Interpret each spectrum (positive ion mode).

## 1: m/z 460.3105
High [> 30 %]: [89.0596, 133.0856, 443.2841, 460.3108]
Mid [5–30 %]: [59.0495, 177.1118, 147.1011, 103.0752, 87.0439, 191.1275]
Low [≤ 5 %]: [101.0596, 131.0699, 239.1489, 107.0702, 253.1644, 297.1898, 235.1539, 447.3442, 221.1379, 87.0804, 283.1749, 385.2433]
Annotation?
Likely formula C20H42O10 ([M+NH4]+, ion C20H46NO10+). Class: Organooxygen compounds. Confidence 0.99. Eluted at 3.5 min.
Structure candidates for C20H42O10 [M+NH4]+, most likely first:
- CC(O)COC(C)COCCOCCOCCOCCOCCOCCOCCO (in silico) (0.09)
- CC(CO)OCC(C)OCCOCCOCCOCCOCCOCCOCCO (in silico) (0.06)
- other (0.85)
Peak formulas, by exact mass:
- m/z 460.3108 C20H46NO10+ (precursor)
- m/z 443.2841 C20H43O10+
- m/z 191.1275 C9H19O4+
- m/z 177.1118 C8H17O4+
- m/z 147.1011 C7H15O3+
- m/z 133.0856 C6H13O3+
- m/z 103.0752 C5H11O2+
- m/z 89.0596 C4H9O2+
- m/z 87.0439 C4H7O2+
- m/z 59.0495 C3H7O+

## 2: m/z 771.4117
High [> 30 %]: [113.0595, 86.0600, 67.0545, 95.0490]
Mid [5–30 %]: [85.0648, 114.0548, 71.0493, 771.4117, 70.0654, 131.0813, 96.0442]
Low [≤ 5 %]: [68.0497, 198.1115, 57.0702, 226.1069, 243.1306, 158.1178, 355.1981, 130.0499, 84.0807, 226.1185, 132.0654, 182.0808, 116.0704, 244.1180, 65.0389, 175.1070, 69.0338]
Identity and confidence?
The ion is C35H59N6O13+. Class: Carboxylic acids and derivatives. Confidence 0.99. Eluted at 2.9 min.
Peak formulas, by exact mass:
- m/z 771.4117 C35H59N6O13+ (precursor)
- m/z 198.1115 C10H16NO3+
- m/z 131.0813 C5H11N2O2+
- m/z 114.0548 C5H8NO2+
- m/z 113.0595 C6H9O2+
- m/z 96.0442 C5H6NO+
- m/z 95.0490 C6H7O+
- m/z 86.0600 C4H8NO+
- m/z 85.0648 C5H9O+
- m/z 71.0493 C4H7O+
- m/z 70.0654 C4H8N+
- m/z 68.0497 C4H6N+
- m/z 67.0545 C5H7+

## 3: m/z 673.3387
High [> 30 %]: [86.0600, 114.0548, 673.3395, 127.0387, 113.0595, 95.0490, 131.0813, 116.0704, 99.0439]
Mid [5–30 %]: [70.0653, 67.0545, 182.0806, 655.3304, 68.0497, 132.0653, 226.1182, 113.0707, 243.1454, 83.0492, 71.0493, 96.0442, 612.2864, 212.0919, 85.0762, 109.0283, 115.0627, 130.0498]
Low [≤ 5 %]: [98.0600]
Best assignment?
Likely formula C29H48N6O12 ([M+H]+, ion C29H49N6O12+). Class: Carboxylic acids and derivatives. Confidence 0.98. Eluted at 3.0 min.
Peak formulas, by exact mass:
- m/z 673.3395 C29H49N6O12+ (precursor)
- m/z 655.3304 C29H47N6O11+
- m/z 612.2864 C27H42N5O11+
- m/z 243.1454 C10H19N4O3+
- m/z 226.1182 C10H16N3O3+
- m/z 182.0806 C9H12NO3+
- m/z 132.0653 C5H10NO3+
- m/z 131.0813 C5H11N2O2+
- m/z 130.0498 C5H8NO3+
- m/z 127.0387 C6H7O3+
- m/z 116.0704 C5H10NO2+
- m/z 114.0548 C5H8NO2+
- m/z 113.0707 C5H9N2O+
- m/z 113.0595 C6H9O2+
- m/z 109.0283 C6H5O2+
- m/z 99.0439 C5H7O2+
- m/z 98.0600 C5H8NO+
- m/z 96.0442 C5H6NO+
- m/z 95.0490 C6H7O+
- m/z 86.0600 C4H8NO+
- m/z 85.0762 C4H9N2+
- m/z 83.0492 C5H7O+
- m/z 71.0493 C4H7O+
- m/z 70.0653 C4H8N+
- m/z 68.0497 C4H6N+
- m/z 67.0545 C5H7+

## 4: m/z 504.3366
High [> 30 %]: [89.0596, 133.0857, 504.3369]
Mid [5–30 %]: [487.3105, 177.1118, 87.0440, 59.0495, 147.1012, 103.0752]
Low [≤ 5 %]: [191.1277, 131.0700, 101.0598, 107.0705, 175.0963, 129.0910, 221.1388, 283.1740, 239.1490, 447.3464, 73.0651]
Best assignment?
Likely formula C22H46O11 ([M+NH4]+, ion C22H50NO11+). Class: Organooxygen compounds. Confidence 0.99. Eluted at 3.6 min.
Structure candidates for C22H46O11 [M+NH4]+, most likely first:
- CC(O)COC(C)COCCOCCOCCOCCOCCOCCOCCOCCO (in silico) (0.08)
- COCCOCCOCCOCCOCCOCCOCCOCCOCCOCCOC (0.08)
- COCCOCCOCCOCCOCCOCCOCCOCCOCCOCCCO (0.03)
- other (0.81)
Peak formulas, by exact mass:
- m/z 504.3369 C22H50NO11+ (precursor)
- m/z 487.3105 C22H47O11+
- m/z 177.1118 C8H17O4+
- m/z 147.1012 C7H15O3+
- m/z 133.0857 C6H13O3+
- m/z 103.0752 C5H11O2+
- m/z 89.0596 C4H9O2+
- m/z 87.0440 C4H7O2+
- m/z 59.0495 C3H7O+

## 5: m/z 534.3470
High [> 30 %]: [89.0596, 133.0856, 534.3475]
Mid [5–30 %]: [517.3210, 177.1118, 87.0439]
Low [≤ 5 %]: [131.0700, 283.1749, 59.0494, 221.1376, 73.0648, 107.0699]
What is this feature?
Likely formula C23H48O12 ([M+NH4]+, ion C23H52NO12+). Class: Organooxygen compounds. Confidence 0.99. Eluted at 3.5 min.
Structure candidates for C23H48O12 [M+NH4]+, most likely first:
- CC(O)COCCOCCOCCOCCOCCOCCOCCOCCOCCOCCO (0.30)
- COCCOCCOCCOCCOCCOCCOCCOCCOCCOCCOCCO (0.28)
- OCCCOCCOCCOCCOCCOCCOCCOCCOCCOCCOCCO (0.12)
- CC(CO)OCCOCCOCCOCCOCCOCCOCCOCCOCCOCCO (in silico) (0.03)
- other (0.27)
Peak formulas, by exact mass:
- m/z 534.3475 C23H52NO12+ (precursor)
- m/z 517.3210 C23H49O12+
- m/z 177.1118 C8H17O4+
- m/z 133.0856 C6H13O3+
- m/z 89.0596 C4H9O2+
- m/z 87.0439 C4H7O2+

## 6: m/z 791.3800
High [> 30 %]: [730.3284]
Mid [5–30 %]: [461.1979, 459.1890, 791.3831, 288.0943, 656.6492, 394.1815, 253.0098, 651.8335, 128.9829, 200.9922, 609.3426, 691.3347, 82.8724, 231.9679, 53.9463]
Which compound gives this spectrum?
No annotation. Eluted at 3.0 min.

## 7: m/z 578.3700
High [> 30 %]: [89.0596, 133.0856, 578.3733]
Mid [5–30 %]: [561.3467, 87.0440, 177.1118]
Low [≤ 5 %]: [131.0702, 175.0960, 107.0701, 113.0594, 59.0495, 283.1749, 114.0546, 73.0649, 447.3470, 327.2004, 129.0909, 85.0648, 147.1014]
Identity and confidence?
Likely formula C25H52O13 ([M+NH4]+, ion C25H56NO13+). Class: Organooxygen compounds. Confidence 0.99. Eluted at 3.6 min.
Structure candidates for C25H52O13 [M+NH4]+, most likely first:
- COCCOCCOCCOCCOCCOCCOCCOCCOCCOCCOCCOCCO (0.30)
- CC(O)COCCOCCOCCOCCOCCOCCOCCOCCOCCOCCOCCO (0.13)
- OCCCOCCOCCOCCOCCOCCOCCOCCOCCOCCOCCOCCO (in silico) (0.04)
- other (0.53)
Peak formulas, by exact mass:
- m/z 578.3733 C25H56NO13+ (precursor)
- m/z 561.3467 C25H53O13+
- m/z 177.1118 C8H17O4+
- m/z 133.0856 C6H13O3+
- m/z 131.0702 C6H11O3+
- m/z 89.0596 C4H9O2+
- m/z 87.0440 C4H7O2+

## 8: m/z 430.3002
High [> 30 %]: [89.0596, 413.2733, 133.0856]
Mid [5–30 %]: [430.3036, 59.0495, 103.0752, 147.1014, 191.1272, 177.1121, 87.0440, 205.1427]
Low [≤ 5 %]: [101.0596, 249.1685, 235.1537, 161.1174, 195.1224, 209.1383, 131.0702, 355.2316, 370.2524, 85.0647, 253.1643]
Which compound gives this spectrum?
Likely formula C19H40O9 ([M+NH4]+, ion C19H44NO9+). Class: Organooxygen compounds. Confidence 0.96. Eluted at 3.7 min.
Peak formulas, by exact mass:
- m/z 430.3036 C19H44NO9+ (precursor)
- m/z 413.2733 C19H41O9+
- m/z 205.1427 C10H21O4+
- m/z 191.1272 C9H19O4+
- m/z 177.1121 C8H17O4+
- m/z 147.1014 C7H15O3+
- m/z 133.0856 C6H13O3+
- m/z 103.0752 C5H11O2+
- m/z 101.0596 C5H9O2+
- m/z 89.0596 C4H9O2+
- m/z 87.0440 C4H7O2+
- m/z 59.0495 C3H7O+

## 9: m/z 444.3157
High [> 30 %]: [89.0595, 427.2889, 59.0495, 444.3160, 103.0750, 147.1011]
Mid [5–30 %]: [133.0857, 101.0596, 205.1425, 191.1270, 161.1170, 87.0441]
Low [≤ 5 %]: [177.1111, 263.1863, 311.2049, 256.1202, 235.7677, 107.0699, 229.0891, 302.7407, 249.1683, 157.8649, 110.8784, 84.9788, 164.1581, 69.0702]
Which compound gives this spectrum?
Likely formula C20H42O9 ([M+NH4]+, ion C20H46NO9+). Class: Organooxygen compounds. Confidence 0.91. Eluted at 4.1 min.
Peak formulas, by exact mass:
- m/z 444.3160 C20H46NO9+ (precursor)
- m/z 427.2889 C20H43O9+
- m/z 205.1425 C10H21O4+
- m/z 191.1270 C9H19O4+
- m/z 161.1170 C8H17O3+
- m/z 147.1011 C7H15O3+
- m/z 133.0857 C6H13O3+
- m/z 103.0750 C5H11O2+
- m/z 101.0596 C5H9O2+
- m/z 89.0595 C4H9O2+
- m/z 87.0441 C4H7O2+
- m/z 59.0495 C3H7O+

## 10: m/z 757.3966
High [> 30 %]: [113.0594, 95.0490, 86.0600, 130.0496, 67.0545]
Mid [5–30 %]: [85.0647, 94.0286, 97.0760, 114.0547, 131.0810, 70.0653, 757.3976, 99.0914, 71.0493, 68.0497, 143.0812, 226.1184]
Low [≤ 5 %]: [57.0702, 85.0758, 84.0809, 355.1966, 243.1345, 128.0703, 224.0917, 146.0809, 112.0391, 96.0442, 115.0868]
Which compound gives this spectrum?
The ion is C34H57N6O13+. Class: Carboxylic acids and derivatives. Confidence 0.99. Eluted at 3.2 min.
Peak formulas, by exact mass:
- m/z 757.3976 C34H57N6O13+ (precursor)
- m/z 226.1184 C10H16N3O3+
- m/z 143.0812 C6H11N2O2+
- m/z 131.0810 C5H11N2O2+
- m/z 130.0496 C5H8NO3+
- m/z 114.0547 C5H8NO2+
- m/z 113.0594 C6H9O2+
- m/z 99.0914 C5H11N2+
- m/z 97.0760 C5H9N2+
- m/z 95.0490 C6H7O+
- m/z 94.0286 C5H4NO+
- m/z 86.0600 C4H8NO+
- m/z 85.0758 C4H9N2+
- m/z 85.0647 C5H9O+
- m/z 71.0493 C4H7O+
- m/z 70.0653 C4H8N+
- m/z 68.0497 C4H6N+
- m/z 67.0545 C5H7+
- m/z 57.0702 C4H9+

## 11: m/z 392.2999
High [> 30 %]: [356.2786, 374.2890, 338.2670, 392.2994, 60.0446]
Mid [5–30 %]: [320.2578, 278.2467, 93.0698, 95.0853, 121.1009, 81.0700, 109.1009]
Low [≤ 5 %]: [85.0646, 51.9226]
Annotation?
Likely formula C20H41NO6 ([M+H]+, ion C20H42NO6+). Confidence 0.86. Eluted at 3.9 min.
Peak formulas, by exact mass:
- m/z 392.2994 C20H42NO6+ (precursor)
- m/z 374.2890 C20H40NO5+
- m/z 356.2786 C20H38NO4+
- m/z 338.2670 C20H36NO3+
- m/z 320.2578 C20H34NO2+
- m/z 278.2467 C18H32NO+
- m/z 121.1009 C9H13+
- m/z 109.1009 C8H13+
- m/z 95.0853 C7H11+
- m/z 93.0698 C7H9+
- m/z 85.0646 C5H9O+
- m/z 81.0700 C6H9+
- m/z 60.0446 C2H6NO+

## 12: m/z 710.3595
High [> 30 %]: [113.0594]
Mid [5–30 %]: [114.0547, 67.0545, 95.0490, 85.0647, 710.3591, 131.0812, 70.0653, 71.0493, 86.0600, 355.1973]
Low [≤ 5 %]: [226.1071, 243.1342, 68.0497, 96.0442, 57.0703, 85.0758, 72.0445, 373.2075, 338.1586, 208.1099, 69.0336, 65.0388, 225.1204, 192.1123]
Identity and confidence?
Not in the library, but it fragments like desferricoprogen B (CC(=CC(=O)N(O)CCCC(N)C(=O)OCCC(C)=CC(=O)N(O)CCCC1NC(=O)C(CCCN(O)C(=O)C=C(C)CCO)NC1=O)CCO) offset by -17.0265 = -H3N. (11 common, 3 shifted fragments) Ion formula C33H52N5O12+. Reads as ammonia lost, in the source or from an ammonium adduct. The formula is firmer than the structure. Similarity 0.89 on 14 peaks. Eluted at 3.7 min.
Peak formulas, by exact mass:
- m/z 710.3591 C33H52N5O12+ (precursor)
- m/z 373.2075 C16H29N4O6+
- m/z 355.1973 C16H27N4O5+
- m/z 338.1586 C17H24NO6+
- m/z 243.1342 C11H19N2O4+
- m/z 226.1071 C11H16NO4+
- m/z 192.1123 C10H14N3O+
- m/z 131.0812 C5H11N2O2+
- m/z 114.0547 C5H8NO2+
- m/z 113.0594 C6H9O2+
- m/z 96.0442 C5H6NO+
- m/z 95.0490 C6H7O+
- m/z 86.0600 C4H8NO+
- m/z 85.0758 C4H9N2+
- m/z 85.0647 C5H9O+
- m/z 71.0493 C4H7O+
- m/z 70.0653 C4H8N+
- m/z 69.0336 C4H5O+
- m/z 68.0497 C4H6N+
- m/z 67.0545 C5H7+
- m/z 57.0703 C4H9+

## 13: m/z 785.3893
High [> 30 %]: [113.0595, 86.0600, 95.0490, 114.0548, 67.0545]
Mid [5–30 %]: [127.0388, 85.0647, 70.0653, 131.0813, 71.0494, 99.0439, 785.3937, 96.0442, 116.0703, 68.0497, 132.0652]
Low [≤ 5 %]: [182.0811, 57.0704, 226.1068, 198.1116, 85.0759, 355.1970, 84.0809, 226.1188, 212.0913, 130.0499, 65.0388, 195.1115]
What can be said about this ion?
The ion is C35H57N6O14+. Class: Carboxylic acids and derivatives. Confidence 0.99. Eluted at 2.9 min.
Peak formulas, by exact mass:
- m/z 785.3937 C35H57N6O14+ (precursor)
- m/z 182.0811 C9H12NO3+
- m/z 132.0652 C5H10NO3+
- m/z 131.0813 C5H11N2O2+
- m/z 127.0388 C6H7O3+
- m/z 116.0703 C5H10NO2+
- m/z 114.0548 C5H8NO2+
- m/z 113.0595 C6H9O2+
- m/z 99.0439 C5H7O2+
- m/z 96.0442 C5H6NO+
- m/z 95.0490 C6H7O+
- m/z 86.0600 C4H8NO+
- m/z 85.0647 C5H9O+
- m/z 71.0494 C4H7O+
- m/z 70.0653 C4H8N+
- m/z 68.0497 C4H6N+
- m/z 67.0545 C5H7+

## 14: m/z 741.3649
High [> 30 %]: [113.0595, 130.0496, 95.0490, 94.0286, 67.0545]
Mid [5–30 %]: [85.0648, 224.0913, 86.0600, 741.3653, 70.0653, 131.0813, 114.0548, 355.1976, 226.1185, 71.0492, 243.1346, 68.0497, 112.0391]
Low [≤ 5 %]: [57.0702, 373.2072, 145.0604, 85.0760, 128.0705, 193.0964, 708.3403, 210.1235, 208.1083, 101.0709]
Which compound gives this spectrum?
The ion is C33H53N6O13+. Class: Carboxylic acids and derivatives. Confidence 0.99. Eluted at 3.5 min.
Peak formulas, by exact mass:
- m/z 741.3653 C33H53N6O13+ (precursor)
- m/z 355.1976 C16H27N4O5+
- m/z 243.1346 C12H15N6+
- m/z 226.1185 C10H16N3O3+
- m/z 224.0913 C11H14NO4+
- m/z 131.0813 C5H11N2O2+
- m/z 130.0496 C5H8NO3+
- m/z 114.0548 C5H8NO2+
- m/z 113.0595 C6H9O2+
- m/z 112.0391 C5H6NO2+
- m/z 95.0490 C6H7O+
- m/z 94.0286 C5H4NO+
- m/z 86.0600 C4H8NO+
- m/z 85.0648 C5H9O+
- m/z 71.0492 C4H7O+
- m/z 70.0653 C4H8N+
- m/z 68.0497 C4H6N+
- m/z 67.0545 C5H7+

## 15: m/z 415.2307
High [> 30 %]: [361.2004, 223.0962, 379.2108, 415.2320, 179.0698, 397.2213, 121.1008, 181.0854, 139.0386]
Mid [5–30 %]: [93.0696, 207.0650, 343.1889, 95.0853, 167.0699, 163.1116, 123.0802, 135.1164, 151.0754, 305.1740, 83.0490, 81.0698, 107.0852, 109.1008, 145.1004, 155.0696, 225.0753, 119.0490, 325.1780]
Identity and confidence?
Likely formula C21H34O8 ([M+H]+, ion C21H35O8+). Confidence 0.96. Eluted at 3.9 min.
Peak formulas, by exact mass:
- m/z 415.2320 C21H35O8+ (precursor)
- m/z 397.2213 C21H33O7+
- m/z 379.2108 C21H31O6+
- m/z 361.2004 C21H29O5+
- m/z 343.1889 C21H27O4+
- m/z 325.1780 C21H25O3+
- m/z 305.1740 C18H25O4+
- m/z 225.0753 C11H13O5+
- m/z 223.0962 C12H15O4+
- m/z 207.0650 C11H11O4+
- m/z 181.0854 C10H13O3+
- m/z 179.0698 C10H11O3+
- m/z 167.0699 C9H11O3+
- m/z 163.1116 C11H15O+
- m/z 155.0696 C8H11O3+
- m/z 151.0754 C9H11O2+
- m/z 145.1004 C11H13+
- m/z 139.0386 C7H7O3+
- m/z 135.1164 C10H15+
- m/z 123.0802 C8H11O+
- m/z 121.1008 C9H13+
- m/z 119.0490 C8H7O+
- m/z 109.1008 C8H13+
- m/z 107.0852 C8H11+
- m/z 95.0853 C7H11+
- m/z 93.0696 C7H9+
- m/z 83.0490 C5H7O+
- m/z 81.0698 C6H9+

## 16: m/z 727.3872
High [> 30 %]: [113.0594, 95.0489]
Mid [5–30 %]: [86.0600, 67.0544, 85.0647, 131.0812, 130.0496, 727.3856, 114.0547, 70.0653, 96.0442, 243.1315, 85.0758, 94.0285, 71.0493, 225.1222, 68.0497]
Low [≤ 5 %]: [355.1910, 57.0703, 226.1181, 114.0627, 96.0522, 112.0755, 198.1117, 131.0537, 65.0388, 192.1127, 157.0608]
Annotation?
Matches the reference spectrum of desferricoprogen B. Formula C33H54N6O12, ion [M+H]+, structure C(CC(C)=CC(=O)N(O)CCCC1NC(=O)C(CCCN(O)C(=O)C=C(C)CCO)NC1=O)OC(=O)C(N)CCCN(O)C(=O)C=C(C)CCO. Belongs to Organic acids and derivatives > Carboxylic acids and derivatives. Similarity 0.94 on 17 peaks. Eluted at 3.2 min.
Peak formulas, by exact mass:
- m/z 727.3856 C33H55N6O12+ (precursor)
- m/z 355.1910 C23H23N4+
- m/z 226.1181 C10H16N3O3+
- m/z 225.1222 C11H17N2O3+
- m/z 198.1117 C10H16NO3+
- m/z 192.1127 C10H14N3O+
- m/z 131.0812 C5H11N2O2+
- m/z 114.0547 C5H8NO2+
- m/z 113.0594 C6H9O2+
- m/z 112.0755 C6H10NO+
- m/z 96.0442 C5H6NO+
- m/z 95.0489 C6H7O+
- m/z 86.0600 C4H8NO+
- m/z 85.0758 C4H9N2+
- m/z 85.0647 C5H9O+
- m/z 71.0493 C4H7O+
- m/z 70.0653 C4H8N+
- m/z 68.0497 C4H6N+
- m/z 67.0544 C5H7+
- m/z 57.0703 C4H9+

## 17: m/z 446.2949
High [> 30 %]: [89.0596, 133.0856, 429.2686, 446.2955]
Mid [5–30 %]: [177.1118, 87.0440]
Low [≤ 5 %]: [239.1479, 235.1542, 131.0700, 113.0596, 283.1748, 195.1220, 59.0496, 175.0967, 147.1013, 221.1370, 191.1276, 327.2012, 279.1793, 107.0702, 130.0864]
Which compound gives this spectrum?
Likely formula C19H40O10 ([M+NH4]+, ion C19H44NO10+). Class: Organooxygen compounds. Confidence 0.98. Eluted at 3.1 min.
Structure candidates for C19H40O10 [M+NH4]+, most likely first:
- CC(O)COCCOCCOCCOCCOCCOCCOCCOCCO (0.27)
- CC(CO)OCCOCCOCCOCCOCCOCCOCCOCCO (in silico) (0.09)
- nonaethylene glycol monomethyl ether, COCCOCCOCCOCCOCCOCCOCCOCCOCCO (0.07)
- OCCCOCCOCCOCCOCCOCCOCCOCCOCCO (in silico) (0.04)
- other (0.53)
Peak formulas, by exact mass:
- m/z 446.2955 C19H44NO10+ (precursor)
- m/z 429.2686 C19H41O10+
- m/z 177.1118 C8H17O4+
- m/z 133.0856 C6H13O3+
- m/z 89.0596 C4H9O2+
- m/z 87.0440 C4H7O2+

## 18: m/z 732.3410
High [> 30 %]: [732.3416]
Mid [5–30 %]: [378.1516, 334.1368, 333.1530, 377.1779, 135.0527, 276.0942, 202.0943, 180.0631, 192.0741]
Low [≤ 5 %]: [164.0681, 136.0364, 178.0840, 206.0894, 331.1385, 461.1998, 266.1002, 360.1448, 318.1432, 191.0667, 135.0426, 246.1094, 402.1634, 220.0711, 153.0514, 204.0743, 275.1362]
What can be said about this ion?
The ion is C33H51N5NaO12+. Another ion of the same compound would help confirm this. Confidence 0.96. Eluted at 2.9 min.
Peak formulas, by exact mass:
- m/z 732.3416 C33H51N5NaO12+ (precursor)
- m/z 334.1368 C14H21N3NaO5+
- m/z 318.1432 C16H20N3O4+
- m/z 275.1362 C13H20N2NaO3+
- m/z 246.1094 C12H17NNaO3+
- m/z 220.0711 C10H10N3O3+
- m/z 206.0894 C8H13N3NaO2+
- m/z 204.0743 C8H11N3NaO2+
- m/z 202.0943 C9H13N3NaO+
- m/z 192.0741 C7H11N3NaO2+
- m/z 180.0631 C7H11NNaO3+
- m/z 178.0840 C8H13NNaO2+
- m/z 164.0681 C7H11NNaO2+
- m/z 153.0514 C6H10NaO3+
- m/z 136.0364 C5H7NNaO2+
- m/z 135.0527 C5H8N2NaO+
- m/z 135.0426 C6H5N3O+•

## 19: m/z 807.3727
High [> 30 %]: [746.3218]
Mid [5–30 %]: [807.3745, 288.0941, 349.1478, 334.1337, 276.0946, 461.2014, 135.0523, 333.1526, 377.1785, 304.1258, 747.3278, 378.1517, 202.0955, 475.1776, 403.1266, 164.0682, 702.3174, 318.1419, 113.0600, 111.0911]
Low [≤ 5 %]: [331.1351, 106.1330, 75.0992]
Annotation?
Likely formula C35H56N6O14 ([M+Na]+, ion C35H56N6NaO14+). Class: Carboxylic acids and derivatives. Another ion of the same compound would help confirm this. Confidence 0.91. Eluted at 2.9 min.
Peak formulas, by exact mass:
- m/z 807.3745 C35H56N6NaO14+ (precursor)
- m/z 746.3218 C33H49N5NaO13+
- m/z 318.1419 C14H21N3NaO4+
- m/z 304.1258 C13H19N3NaO4+
- m/z 276.0946 C11H15N3NaO4+
- m/z 164.0682 C7H11NNaO2+
- m/z 135.0523 C5H8N2NaO+
- m/z 113.0600 C6H9O2+
- m/z 111.0911 C6H11N2+

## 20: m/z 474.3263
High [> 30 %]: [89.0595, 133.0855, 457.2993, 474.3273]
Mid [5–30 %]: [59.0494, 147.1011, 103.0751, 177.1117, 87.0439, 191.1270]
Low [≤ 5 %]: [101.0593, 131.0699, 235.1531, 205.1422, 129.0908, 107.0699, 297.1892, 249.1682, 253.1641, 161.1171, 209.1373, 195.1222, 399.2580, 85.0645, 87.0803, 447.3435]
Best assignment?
Likely formula C21H44O10 ([M+NH4]+, ion C21H48NO10+). Class: Organooxygen compounds. Confidence 0.97. Eluted at 3.8 min.
Structure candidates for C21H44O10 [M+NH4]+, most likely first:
- CCOCCOCCOCCOCCOCCOCCOCCOCCOCCOC (0.12)
- other (0.88)
Peak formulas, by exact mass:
- m/z 474.3273 C21H48NO10+ (precursor)
- m/z 457.2993 C21H45O10+
- m/z 191.1270 C9H19O4+
- m/z 177.1117 C8H17O4+
- m/z 147.1011 C7H15O3+
- m/z 133.0855 C6H13O3+
- m/z 103.0751 C5H11O2+
- m/z 101.0593 C5H9O2+
- m/z 89.0595 C4H9O2+
- m/z 87.0439 C4H7O2+
- m/z 59.0494 C3H7O+

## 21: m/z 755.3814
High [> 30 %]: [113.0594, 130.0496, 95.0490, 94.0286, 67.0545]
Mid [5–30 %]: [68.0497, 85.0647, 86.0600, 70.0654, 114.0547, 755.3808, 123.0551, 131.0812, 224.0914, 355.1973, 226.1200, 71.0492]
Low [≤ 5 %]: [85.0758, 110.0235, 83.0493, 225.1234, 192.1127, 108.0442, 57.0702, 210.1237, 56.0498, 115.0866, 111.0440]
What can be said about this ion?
The ion is C34H55N6O13+. Class: Carboxylic acids and derivatives. Confidence 0.98. Eluted at 3.4 min.
Peak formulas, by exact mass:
- m/z 755.3808 C34H55N6O13+ (precursor)
- m/z 355.1973 C16H27N4O5+
- m/z 225.1234 C11H17N2O3+
- m/z 224.0914 C11H14NO4+
- m/z 192.1127 C10H14N3O+
- m/z 131.0812 C5H11N2O2+
- m/z 130.0496 C5H8NO3+
- m/z 123.0551 C6H7N2O+
- m/z 114.0547 C5H8NO2+
- m/z 113.0594 C6H9O2+
- m/z 110.0235 C5H4NO2+
- m/z 95.0490 C6H7O+
- m/z 94.0286 C5H4NO+
- m/z 86.0600 C4H8NO+
- m/z 85.0758 C4H9N2+
- m/z 85.0647 C5H9O+
- m/z 83.0493 C5H7O+
- m/z 71.0492 C4H7O+
- m/z 70.0654 C4H8N+
- m/z 68.0497 C4H6N+
- m/z 67.0545 C5H7+

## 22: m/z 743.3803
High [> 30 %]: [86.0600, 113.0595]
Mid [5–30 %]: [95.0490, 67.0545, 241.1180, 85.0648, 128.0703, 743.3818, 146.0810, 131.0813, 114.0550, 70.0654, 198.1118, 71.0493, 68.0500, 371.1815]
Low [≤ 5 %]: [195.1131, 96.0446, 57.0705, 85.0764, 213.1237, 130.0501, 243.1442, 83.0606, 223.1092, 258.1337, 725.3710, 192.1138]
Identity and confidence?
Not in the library, but it fragments like desferricoprogen B (CC(=CC(=O)N(O)CCCC(N)C(=O)OCCC(C)=CC(=O)N(O)CCCC1NC(=O)C(CCCN(O)C(=O)C=C(C)CCO)NC1=O)CCO) offset by +15.9949 = +O. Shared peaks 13, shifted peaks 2. Formula C33H54N6O13, [M+H]+. Most simply an extra oxygen (hydroxylated or oxidized form), position undetermined. The scaffold is a hypothesis. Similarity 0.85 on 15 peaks. Eluted at 3.1 min.
Peak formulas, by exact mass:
- m/z 743.3818 C33H55N6O13+ (precursor)
- m/z 241.1180 C11H17N2O4+
- m/z 198.1118 C10H16NO3+
- m/z 131.0813 C5H11N2O2+
- m/z 130.0501 C5H8NO3+
- m/z 128.0703 C6H10NO2+
- m/z 114.0550 C5H8NO2+
- m/z 113.0595 C6H9O2+
- m/z 96.0446 C5H6NO+
- m/z 95.0490 C6H7O+
- m/z 86.0600 C4H8NO+
- m/z 85.0764 C4H9N2+
- m/z 85.0648 C5H9O+
- m/z 71.0493 C4H7O+
- m/z 70.0654 C4H8N+
- m/z 68.0500 C4H6N+
- m/z 67.0545 C5H7+
- m/z 57.0705 C4H9+

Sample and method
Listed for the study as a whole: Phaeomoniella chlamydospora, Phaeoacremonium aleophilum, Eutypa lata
Mass spectrometer: Q Exactive
Material: fungal culture extract
Study: Fungal Siderophores
Repository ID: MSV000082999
